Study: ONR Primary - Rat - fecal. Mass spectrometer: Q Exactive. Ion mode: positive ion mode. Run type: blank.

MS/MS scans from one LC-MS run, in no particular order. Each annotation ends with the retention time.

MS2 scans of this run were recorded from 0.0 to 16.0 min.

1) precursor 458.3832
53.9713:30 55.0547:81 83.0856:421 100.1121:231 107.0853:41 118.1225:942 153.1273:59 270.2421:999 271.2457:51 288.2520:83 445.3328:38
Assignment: Main product ions: 270.2421 C16H32NO2+, 118.1225 C6H16NO+, 100.1121 C6H14N+, 83.0856 C6H11+. The ion is C26H52NO5+. Estimated probability 1.00. tR 10.69 min.

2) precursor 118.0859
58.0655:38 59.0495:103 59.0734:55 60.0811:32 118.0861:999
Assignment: Fragment formulas: 60.0811 C3H10N+, 59.0495 C3H7O+, 58.0655 C3H8N+. The ion is C5H12NO2+. Estimated probability 1.00. tR 5.34 min.

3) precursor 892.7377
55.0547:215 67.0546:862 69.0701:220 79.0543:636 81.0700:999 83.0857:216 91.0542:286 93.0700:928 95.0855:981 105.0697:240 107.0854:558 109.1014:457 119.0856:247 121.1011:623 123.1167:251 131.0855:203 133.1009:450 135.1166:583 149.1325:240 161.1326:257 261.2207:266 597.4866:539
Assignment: Fragments: 95.0855 C7H11+, 93.0700 C7H9+, 81.0700 C6H9+. Lipid: TG 54:8 (C57H94O6, [M+NH4]+). tR 11.92 min.

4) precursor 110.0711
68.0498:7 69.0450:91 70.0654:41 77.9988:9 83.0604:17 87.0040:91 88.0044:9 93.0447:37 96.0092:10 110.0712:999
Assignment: The ion is C5H8N3+. Estimated probability 1.00. tR 13.84 min.

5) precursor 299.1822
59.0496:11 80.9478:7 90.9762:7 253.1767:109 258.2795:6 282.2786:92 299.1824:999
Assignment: C14H28NaO5+; most likely C14H28O5 as [M+Na]+. No structure assigned. Another ion of the same compound would help confirm this. Estimated probability 0.91. tR 10.47 min.
